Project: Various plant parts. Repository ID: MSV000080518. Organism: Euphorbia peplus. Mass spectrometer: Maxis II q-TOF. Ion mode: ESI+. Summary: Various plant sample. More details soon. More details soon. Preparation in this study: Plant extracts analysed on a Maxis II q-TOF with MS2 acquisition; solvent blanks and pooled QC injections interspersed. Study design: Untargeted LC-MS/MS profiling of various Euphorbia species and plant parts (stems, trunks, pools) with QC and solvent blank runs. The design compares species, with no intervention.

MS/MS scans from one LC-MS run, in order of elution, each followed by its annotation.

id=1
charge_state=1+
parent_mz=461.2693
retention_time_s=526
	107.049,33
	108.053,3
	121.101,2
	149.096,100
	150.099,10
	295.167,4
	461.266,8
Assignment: Ion formula C30H37O4+; adduct and structure open. Another ion of the same compound would help confirm this.

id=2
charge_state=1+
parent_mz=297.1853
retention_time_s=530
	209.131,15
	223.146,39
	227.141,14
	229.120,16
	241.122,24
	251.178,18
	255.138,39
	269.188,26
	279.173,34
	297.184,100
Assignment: Ion formula C20H25O2+; adduct and structure open.

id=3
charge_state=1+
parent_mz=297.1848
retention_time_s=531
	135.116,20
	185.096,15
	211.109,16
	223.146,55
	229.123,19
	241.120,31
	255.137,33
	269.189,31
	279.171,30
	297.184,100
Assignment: Ion formula C20H25O2+; adduct and structure open.

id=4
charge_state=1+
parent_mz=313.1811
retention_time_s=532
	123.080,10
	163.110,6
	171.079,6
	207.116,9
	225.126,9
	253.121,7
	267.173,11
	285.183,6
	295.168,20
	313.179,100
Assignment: Best ion formula, uncertain: C20H25O3+.

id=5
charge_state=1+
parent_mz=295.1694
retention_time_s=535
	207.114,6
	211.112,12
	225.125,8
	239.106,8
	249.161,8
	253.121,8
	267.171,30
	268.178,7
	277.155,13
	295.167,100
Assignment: Ion formula C20H23O2+; adduct and structure open.

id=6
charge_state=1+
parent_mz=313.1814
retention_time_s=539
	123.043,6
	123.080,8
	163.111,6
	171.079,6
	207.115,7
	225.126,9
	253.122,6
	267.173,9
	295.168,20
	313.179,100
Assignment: Best ion formula, uncertain: C20H25O3+.

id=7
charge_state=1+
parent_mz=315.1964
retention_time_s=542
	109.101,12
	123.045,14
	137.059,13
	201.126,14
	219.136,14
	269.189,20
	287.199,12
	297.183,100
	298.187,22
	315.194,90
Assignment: Ion formula C20H27O3+; adduct and structure open.

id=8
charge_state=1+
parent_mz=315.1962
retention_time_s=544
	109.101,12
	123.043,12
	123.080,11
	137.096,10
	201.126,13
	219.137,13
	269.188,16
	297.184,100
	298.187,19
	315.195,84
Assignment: Ion formula C20H27O3+; adduct and structure open.

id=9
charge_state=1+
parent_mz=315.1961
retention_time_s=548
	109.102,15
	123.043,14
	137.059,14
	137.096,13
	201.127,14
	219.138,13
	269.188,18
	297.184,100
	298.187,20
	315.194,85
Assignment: Ion formula C20H27O3+; adduct and structure open.

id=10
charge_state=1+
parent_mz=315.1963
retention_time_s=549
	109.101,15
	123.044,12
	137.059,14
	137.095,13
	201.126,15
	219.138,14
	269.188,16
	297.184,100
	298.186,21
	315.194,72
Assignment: Ion formula C20H27O3+; adduct and structure open.

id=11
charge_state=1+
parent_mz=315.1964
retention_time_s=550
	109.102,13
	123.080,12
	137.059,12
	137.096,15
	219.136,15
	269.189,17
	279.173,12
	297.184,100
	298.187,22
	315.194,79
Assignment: Ion formula C20H27O3+; adduct and structure open.

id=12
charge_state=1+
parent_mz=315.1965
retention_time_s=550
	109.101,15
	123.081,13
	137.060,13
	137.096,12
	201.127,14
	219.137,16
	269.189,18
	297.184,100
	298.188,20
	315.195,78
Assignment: Ion formula C20H27O3+; adduct and structure open.

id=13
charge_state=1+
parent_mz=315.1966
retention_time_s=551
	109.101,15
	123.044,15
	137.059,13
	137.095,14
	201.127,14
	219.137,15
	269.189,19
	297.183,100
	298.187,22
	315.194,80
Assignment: Ion formula C20H27O3+; adduct and structure open.

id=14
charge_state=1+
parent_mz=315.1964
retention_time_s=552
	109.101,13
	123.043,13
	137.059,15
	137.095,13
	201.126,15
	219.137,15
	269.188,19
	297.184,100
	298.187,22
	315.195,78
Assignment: Ion formula C20H27O3+; adduct and structure open.

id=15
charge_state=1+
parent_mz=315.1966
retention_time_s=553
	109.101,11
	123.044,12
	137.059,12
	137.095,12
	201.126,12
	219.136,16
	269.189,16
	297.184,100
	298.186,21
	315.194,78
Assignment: Ion formula C20H27O3+; adduct and structure open.

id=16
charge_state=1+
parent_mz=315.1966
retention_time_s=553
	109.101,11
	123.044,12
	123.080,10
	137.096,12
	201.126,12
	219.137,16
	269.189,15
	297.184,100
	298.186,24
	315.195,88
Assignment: Ion formula C20H27O3+; adduct and structure open.

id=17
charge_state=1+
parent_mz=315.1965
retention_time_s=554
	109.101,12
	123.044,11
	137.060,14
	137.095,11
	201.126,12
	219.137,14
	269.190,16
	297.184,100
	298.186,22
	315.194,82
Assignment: Ion formula C20H27O3+; adduct and structure open.

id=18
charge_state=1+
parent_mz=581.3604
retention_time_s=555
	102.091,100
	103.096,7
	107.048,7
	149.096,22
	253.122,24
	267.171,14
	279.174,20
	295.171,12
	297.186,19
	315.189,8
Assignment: Ion formula C34H49N2O6+; adduct and structure open. Another ion of the same compound would help confirm this.

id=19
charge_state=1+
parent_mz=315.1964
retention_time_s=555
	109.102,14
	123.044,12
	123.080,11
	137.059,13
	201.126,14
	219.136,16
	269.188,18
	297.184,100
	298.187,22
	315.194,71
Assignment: Ion formula C20H27O3+; adduct and structure open.

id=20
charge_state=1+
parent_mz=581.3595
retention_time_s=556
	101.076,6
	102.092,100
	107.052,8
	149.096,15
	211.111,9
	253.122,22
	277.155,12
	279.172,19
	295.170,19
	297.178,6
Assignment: Ion formula C34H49N2O6+; adduct and structure open. Another ion of the same compound would help confirm this.

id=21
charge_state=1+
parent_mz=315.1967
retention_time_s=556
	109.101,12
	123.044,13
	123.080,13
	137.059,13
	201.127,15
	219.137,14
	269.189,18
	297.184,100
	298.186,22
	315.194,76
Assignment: Ion formula C20H27O3+; adduct and structure open.

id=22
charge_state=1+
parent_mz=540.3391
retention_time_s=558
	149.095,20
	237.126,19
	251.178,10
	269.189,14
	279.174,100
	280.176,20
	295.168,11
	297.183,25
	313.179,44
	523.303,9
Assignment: Likely formula C32H42O6 ([M+NH4]+, ion C32H46NO6+).

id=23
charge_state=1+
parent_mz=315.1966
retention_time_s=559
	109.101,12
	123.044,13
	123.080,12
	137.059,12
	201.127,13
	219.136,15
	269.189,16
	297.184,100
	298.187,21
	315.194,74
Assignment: Ion formula C20H27O3+; adduct and structure open.

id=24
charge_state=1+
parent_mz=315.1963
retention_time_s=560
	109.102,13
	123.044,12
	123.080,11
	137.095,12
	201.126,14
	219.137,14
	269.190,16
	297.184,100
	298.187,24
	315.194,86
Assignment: Ion formula C20H27O3+; adduct and structure open.

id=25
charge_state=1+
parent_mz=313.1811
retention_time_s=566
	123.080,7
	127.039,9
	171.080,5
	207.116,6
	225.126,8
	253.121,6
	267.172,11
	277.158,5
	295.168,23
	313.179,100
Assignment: Best ion formula, uncertain: C20H25O3+.

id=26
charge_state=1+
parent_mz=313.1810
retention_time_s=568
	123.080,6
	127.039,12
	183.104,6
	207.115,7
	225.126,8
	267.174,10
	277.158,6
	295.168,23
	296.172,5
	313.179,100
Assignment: Best ion formula, uncertain: C20H25O3+.

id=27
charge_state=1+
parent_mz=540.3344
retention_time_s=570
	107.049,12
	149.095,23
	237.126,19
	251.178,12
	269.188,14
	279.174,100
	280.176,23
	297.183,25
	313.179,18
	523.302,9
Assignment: Likely formula C32H42O6 ([M+NH4]+, ion C32H46NO6+).

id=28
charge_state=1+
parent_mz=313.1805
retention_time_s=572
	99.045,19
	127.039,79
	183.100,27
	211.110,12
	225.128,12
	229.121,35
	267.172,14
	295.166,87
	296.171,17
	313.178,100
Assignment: Ion formula C20H25O3+; adduct and structure open.

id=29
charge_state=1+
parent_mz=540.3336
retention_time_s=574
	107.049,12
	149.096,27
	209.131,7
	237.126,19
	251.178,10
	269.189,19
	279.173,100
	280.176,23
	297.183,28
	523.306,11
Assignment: Likely formula C32H42O6 ([M+NH4]+, ion C32H46NO6+). Likely class: Prenol lipids.

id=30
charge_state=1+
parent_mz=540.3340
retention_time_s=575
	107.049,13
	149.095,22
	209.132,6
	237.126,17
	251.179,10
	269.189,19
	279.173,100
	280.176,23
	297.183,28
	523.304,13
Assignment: Likely formula C32H42O6 ([M+NH4]+, ion C32H46NO6+).
